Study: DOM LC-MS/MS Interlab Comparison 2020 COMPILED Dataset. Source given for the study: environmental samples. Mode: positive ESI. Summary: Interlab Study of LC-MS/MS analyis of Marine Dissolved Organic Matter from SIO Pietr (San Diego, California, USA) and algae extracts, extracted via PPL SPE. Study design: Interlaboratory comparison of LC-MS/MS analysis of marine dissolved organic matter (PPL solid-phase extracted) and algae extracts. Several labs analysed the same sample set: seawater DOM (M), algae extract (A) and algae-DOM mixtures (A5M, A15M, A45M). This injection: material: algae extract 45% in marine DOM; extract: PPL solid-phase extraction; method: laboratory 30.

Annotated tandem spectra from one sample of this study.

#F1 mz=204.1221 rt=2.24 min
81.0694:39[C6H9+] 84.0440:8 86.0959:6 87.0993:7 95.0849:7[C7H11+] 99.0434:9[C5H7O2+] 99.0799:18[C6H11O+] 109.0642:36[C7H9O+] 111.0434:10[C6H7O2+] 112.0387:8 112.0750:31 115.0383:16[C5H7O3+] 123.0798:15[C8H11O+] 126.0544:12 127.0747:34[C7H11O2+] 129.0540:7[C6H9O3+] 130.0859:7 138.0541:9 140.0699:17 141.0902:100[C8H13O2+] 144.0649:7 144.1011:9 151.0746:13[C9H11O2+] 162.0902:7 169.0850:84[C9H13O3+] 172.0597:7 172.0957:13[C8H14NO3+] 187.0957:41[C9H15O4+]
Result: Ion formula C9H18NO4+; adduct and structure open. Estimated probability 1.00.

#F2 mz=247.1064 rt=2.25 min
86.0959:3 93.0693:2[C7H9+] 132.1012:2 174.0779:2 201.1014:3[C12H13N2O+] 201.1232:2 203.1172:2[C12H15N2O+] 229.0961:39[C13H13N2O2+] 229.1291:2 247.1066:100[C13H15N2O3+ (precursor)]
Result: Ion formula C13H15N2O3+; adduct and structure open. Estimated probability 1.00.

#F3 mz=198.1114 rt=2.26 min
151.0619:11[C8H9NO2+•] 166.0853:100[C9H12NO2+] 180.0104:10 180.1008:4[C10H14NO2+] 180.1371:8 198.1107:14[C10H16NO3+ (precursor)]
Result: Likely formula C10H15NO3 ([M+H]+, ion C10H16NO3+). Estimated probability 0.87.

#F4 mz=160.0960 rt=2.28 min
59.0491:4[C3H7O+] 71.0488:26[C4H7O+] 86.0595:100[C4H8NO+] 96.0438:5[C5H6NO+] 100.0751:14[C5H10NO+] 101.0592:17[C5H9O2+] 113.9631:19 128.0699:6[C6H10NO2+] 131.9736:8 160.0963:21[C7H14NO3+ (precursor)]
Result: Likely formula C7H13NO3 ([M+H]+, ion C7H14NO3+). Estimated probability 0.86.

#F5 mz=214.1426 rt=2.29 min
69.0332:2[C4H5O+] 70.0648:3[C4H8N+] 88.0388:3[C3H6NO2+] 91.0538:2[C7H7+] 93.0694:2[C7H9+] 95.0485:2[C6H7O+] 95.0850:3[C7H11+] 98.0595:2[C5H8NO+] 105.0694:2[C8H9+] 119.0849:12[C9H11+] 124.0750:2[C7H10NO+] 133.1005:7[C10H13+] 136.1115:21[C9H14N+] 137.0592:2[C8H9O2+] 137.0954:2[C9H13O+] 140.0699:11[C7H10NO2+] 142.0856:6[C7H12NO2+] 154.0854:4[C8H12NO2+] 154.1218:12[C9H16NO+] 155.0695:2[C8H11O3+] 168.1004:2[C9H14NO2+] 178.1215:5[C11H16NO+] 182.1165:2[C10H16NO2+] 196.0590:2 196.0775:2 196.0954:3 196.1320:24[C11H18NO2+] 214.1419:100[C11H20NO3+ (precursor)]
Result: Ion formula C11H20NO3+; adduct and structure open. Estimated probability 1.00.

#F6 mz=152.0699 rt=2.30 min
58.0651:1 59.0729:1 83.0487:1[C5H7O+] 96.0803:1[C6H10N+] 97.0643:1[C6H9O+] 101.0246:1 110.0594:3[C6H8NO+] 111.0435:1[C6H7O2+] 124.0750:7[C7H10NO+] 125.0591:2[C7H9O2+] 129.0194:2 130.0161:1 134.0594:2[C8H8NO+] 152.0696:100[C8H10NO2+ (precursor)]
Result: Ion formula C8H10NO2+; adduct and structure open. Estimated probability 0.99.

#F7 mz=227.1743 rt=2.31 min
69.0696:2[C5H9+] 79.0538:1[C6H7+] 96.0802:17[C6H10N+] 97.0643:1[C6H9O+] 113.1067:4[C6H13N2+] 114.0907:14[C6H12NO+] 115.0746:1[C6H11O2+] 167.0690:1 168.0644:1 209.1290:1 209.1637:21[C12H21N2O+] 210.0748:1 227.1740:100[C12H23N2O2+ (precursor)]
Result: Ion formula C12H23N2O2+; adduct and structure open. Estimated probability 0.99.

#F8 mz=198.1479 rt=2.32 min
84.0803:3[C5H10N+] 93.0694:2[C7H9+] 95.0486:2[C6H7O+] 95.0850:1[C7H11+] 107.0849:1[C8H11+] 109.0643:1[C7H9O+] 109.1006:2[C8H13+] 112.0751:1[C6H10NO+] 116.0699:3[C5H10NO2+] 124.0750:2[C7H10NO+] 137.0954:5[C9H13O+] 138.0542:2 138.0907:2[C8H12NO+] 138.1270:10[C9H16N+] 139.0383:1 139.0747:1[C8H11O2+] 150.0906:5[C9H12NO+] 152.0334:1 152.0692:1 152.1425:3[C10H18N+] 153.0904:1[C9H13O2+] 156.1010:1[C8H14NO2+] 166.0854:4 180.0283:2 180.0647:3 180.1008:4 180.1370:5[C11H18NO+] 198.1477:100[C11H20NO2+ (precursor)]
Result: Ion formula C11H20NO2+; adduct and structure open. Estimated probability 0.98.

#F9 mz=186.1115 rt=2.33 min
85.0643:13[C5H9O+] 93.0693:6[C7H9+] 109.0642:4[C7H9O+] 111.0798:60[C7H11O+] 113.0591:8[C6H9O2+] 126.0543:8[C6H8NO2+] 126.0907:10[C7H12NO+] 137.0591:19[C8H9O2+] 155.0694:17[C8H11O3+] 168.1010:95[C9H14NO2+] 186.1116:100[C9H16NO3+ (precursor)]
Result: Ion formula C9H16NO3+; adduct and structure open. Estimated probability 1.00.

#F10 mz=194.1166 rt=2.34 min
73.0657:3 101.0592:5[C5H9O2+] 124.0509:6[C7H8O2+•] 134.0956:3[C9H12N+] 135.0434:6[C8H7O2+] 148.0746:2[C9H10NO+] 148.1112:11[C10H14N+] 162.0904:7[C10H12NO+] 166.0851:6[C9H12NO2+] 176.0696:14 176.1060:54[C11H14NO+] 176.1420:2 194.1166:100[C11H16NO2+ (precursor)]
Result: Ion formula C11H16NO2+; adduct and structure open. Estimated probability 1.00.

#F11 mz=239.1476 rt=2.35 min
89.0592:100[C4H9O2+] 133.0852:37[C6H13O3+] 177.1113:4[C8H17O4+]
Result: Ion formula C10H23O6+; adduct and structure open. Class: Organooxygen compounds. Possibly formed in the source. Estimated probability 1.00.

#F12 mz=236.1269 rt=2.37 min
97.0643:1[C6H9O+] 113.0590:2[C6H9O2+] 155.1056:2[C9H15O2+] 159.0645:2 162.0900:1[C10H12NO+] 172.1111:5[C12H14N+] 174.1268:4[C12H16N+] 176.1057:2[C11H14NO+] 190.0845:2[C11H12NO2+] 190.1213:4[C12H16NO+] 191.0680:2 200.1059:19[C13H14NO+] 208.0948:2[C11H14NO3+] 218.0836:4 218.1164:33[C13H16NO2+] 218.1525:2 219.1108:1 236.1269:100[C13H18NO3+ (precursor)]
Result: Likely formula C13H17NO3 ([M+H]+, ion C13H18NO3+). Estimated probability 0.90.
Structure candidates for C13H17NO3 [M+H]+, most likely first: 0.08 Virosine B, O=C1C=C2CC3C(O)CC2(O1)C1CCCCN31; 0.04 O=C1C=C2CC(O)C3CC2(O1)C1CCCCN31; 0.88 something else

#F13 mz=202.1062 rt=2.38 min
79.0538:5[C6H7+] 83.0487:28[C5H7O+] 84.0439:11[C4H6NO+] 85.0279:20[C4H5O2+] 86.0596:9[C4H8NO+] 86.0959:6[C5H12N+] 98.0595:5[C5H8NO+] 100.0752:11[C5H10NO+] 101.0593:9[C5H9O2+] 107.0485:18[C7H7O+] 110.0594:23[C6H8NO+] 111.0434:30[C6H7O2+] 121.0641:60[C8H9O+] 125.0590:13[C7H9O2+] 126.0543:7[C6H8NO2+] 128.0699:52[C6H10NO2+] 139.0746:18[C8H11O2+] 142.0855:14[C7H12NO2+] 143.0697:6[C7H11O3+] 149.0589:100[C9H9O2+] 152.0697:15[C8H10NO2+] 161.0700:13 167.0694:39[C9H11O3+] 170.0800:24[C8H12NO3+] 184.0746:6 184.0964:11[C9H14NO3+] 185.0801:99[C9H13O4+] 202.1059:39[C9H16NO4+ (precursor)]
Result: Ion formula C9H16NO4+; adduct and structure open. Estimated probability 0.97.

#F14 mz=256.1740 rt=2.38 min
89.0591:100[C4H9O2+ (*CCOCCO)] 133.0852:62[C6H13O3+ (*CCOCCOCCO)] 151.0956:5[C6H15O4+ (*OCCOCCOCCO)] 177.1111:10[C8H17O4+ (*CCOCCOCCOCCO)] 195.1217:4[C8H19O5+ (*OCCOCCOCCOCCO)] 239.1474:69[C10H23O6+]
Result: pentaethylene glycol, OCCOCCOCCOCCOCCO; C10H22O6, [M+NH4]+. No standard was run. Class: Organooxygen compounds. Estimated probability 0.91.
Structure candidates for C10H22O6 [M+NH4]+, most likely first: 0.91 pentaethylene glycol, OCCOCCOCCOCCOCCO; 0.09 something else

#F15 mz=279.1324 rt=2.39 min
83.0488:1[C5H7O+] 85.0279:2[C4H5O2+] 97.0755:1[C5H9N2+] 99.0435:2[C5H7O2+] 101.0593:3[C5H9O2+] 111.0436:1[C6H7O2+] 119.0155:1 124.0752:1[C7H10NO+] 149.0228:1[C8H5O3+] 158.0802:3[C7H12NO3+] 159.0836:5 170.0799:2[C8H12NO3+] 187.0863:1[C11H11N2O+] 216.1013:2[C13H14NO2+] 217.0984:1 217.1330:3[C13H17N2O+] 219.1127:2 233.0795:1[C13H13O4+] 233.1286:4 234.1107:2[C13H16NO3+] 235.1428:4[C13H19N2O2+] 243.1117:2[C14H15N2O2+] 247.1068:3[C13H15N2O3+] 261.0861:2 261.1223:17[C14H17N2O3+] 261.1587:1 262.1061:3[C14H16NO4+] 279.1340:100[C14H19N2O4+ (precursor)]
Result: Ion formula C14H19N2O4+; adduct and structure open. Estimated probability 0.95.

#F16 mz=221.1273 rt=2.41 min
83.0487:1[C5H7O+] 89.0592:4 91.0537:3[C7H7+] 101.0590:1[C5H9O2+] 111.0434:2[C6H7O2+] 133.0849:1 137.0451:11 138.0782:2 164.0934:2[C9H12N2O+•] 175.0728:1 175.0869:1 175.1224:3[C11H15N2+] 176.0692:1[C10H10NO2+] 176.1053:2[C11H14NO+] 177.1012:1[C10H13N2O+] 177.1375:1[C11H17N2+] 193.0976:1 193.1331:2[C11H17N2O+] 203.0443:1 203.0804:3 203.1170:22[C12H15N2O+] 204.0645:1 204.1007:3[C12H14NO2+] 204.1363:1 221.1269:100[C12H17N2O2+ (precursor)]
Result: Ion formula C12H17N2O2+; adduct and structure open. Estimated probability 0.98.

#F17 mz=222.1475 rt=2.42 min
58.0651:2[C3H8N+] 86.0958:2[C5H12N+] 87.0436:2[C4H7O2+] 91.0537:31[C7H7+] 122.0959:2[C8H12N+] 130.0856:7[C6H12NO2+] 136.1115:2[C9H14N+] 148.0745:1[C9H10NO+] 148.1112:1[C10H14N+] 162.0902:3[C10H12NO+] 163.0376:2 163.0744:2[C10H11O2+] 164.1425:2[C11H18N+] 176.0688:2 176.1059:10[C11H14NO+] 178.0847:1[C10H12NO2+] 178.1212:2[C11H16NO+] 194.0811:1 194.1164:4[C11H16NO2+] 204.0639:5 204.1011:14 204.1196:4 204.1378:9[C13H18NO+] 205.0970:1 205.1331:3 222.1475:100[C13H20NO2+ (precursor)]
Result: Ion formula C13H20NO2+; adduct and structure open. Estimated probability 1.00.

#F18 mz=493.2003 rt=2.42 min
84.0439:5[C4H6NO+] 98.0595:5[C5H8NO+] 126.0543:28[C6H8NO2+] 138.0542:100[C7H8NO2+] 144.0647:22[C6H10NO3+] 168.0646:39[C8H10NO3+] 186.0751:39[C8H12NO4+] 204.0856:64[C8H14NO5+]
Result: Ion formula C20H33N2O12+; adduct and structure open. Class: Organooxygen compounds. Estimated probability 1.00.

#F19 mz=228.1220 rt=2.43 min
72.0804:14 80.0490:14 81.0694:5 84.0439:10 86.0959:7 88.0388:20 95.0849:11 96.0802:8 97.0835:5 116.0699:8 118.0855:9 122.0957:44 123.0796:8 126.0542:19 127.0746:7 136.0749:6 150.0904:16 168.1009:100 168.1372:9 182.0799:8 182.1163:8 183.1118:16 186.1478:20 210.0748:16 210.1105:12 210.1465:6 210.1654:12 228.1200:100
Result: Not annotated.

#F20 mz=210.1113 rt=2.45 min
70.0647:7[C4H8N+] 135.0796:7[C9H11O+] 164.0692:4[C9H10NO2+] 164.1061:21[C10H14NO+] 168.1124:5 178.0851:4[C10H12NO2+] 192.0642:5 192.1009:100[C11H14NO2+] 192.1375:8 210.1109:64[C11H16NO3+ (precursor)]
Result: Likely formula C11H15NO3 ([M+H]+, ion C11H16NO3+). Estimated probability 0.93.

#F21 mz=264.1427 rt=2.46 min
85.0280:7[C4H5O2+] 99.0800:9[C6H11O+] 101.0589:7[C5H9O2+] 103.0384:39[C4H7O3+] 109.0642:18[C7H9O+] 111.0434:10[C6H7O2+] 123.0797:16[C8H11O+] 127.0747:40[C7H11O2+] 145.0851:37[C7H13O3+] 155.0693:12[C8H11O3+] 169.0850:100[C9H13O3+] 176.1053:10 183.1006:29[C10H15O3+] 190.1216:9 200.1059:7 204.1006:7 204.1374:9 211.0951:9[C11H15O4+] 218.1161:20 219.1124:7 220.1307:10 229.1058:22[C11H17O5+] 232.0950:6 232.1157:9[C10H18NO5+] 246.0735:15 246.1104:61 246.1485:24 247.1127:10
Result: Likely formula C11H18O6 ([M+NH4]+, ion C11H22NO6+). Estimated probability 0.91.

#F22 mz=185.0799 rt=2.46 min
55.0179:13[C3H3O+] 79.0538:22[C6H7+] 83.0486:6[C5H7O+] 85.0279:39[C4H5O2+] 89.0215:8 93.0694:19[C7H9+] 97.0643:5[C6H9O+] 107.0485:35[C7H7O+] 111.0798:5[C7H11O+] 121.0641:100[C8H9O+] 125.0590:24[C7H9O2+] 129.0527:9 139.0746:22[C8H11O2+] 149.0589:73[C9H9O2+] 167.0693:15[C9H11O3+] 185.0796:23[C9H13O4+ (precursor)]
Result: Ion formula C9H13O4+; adduct and structure open. Estimated probability 1.00.
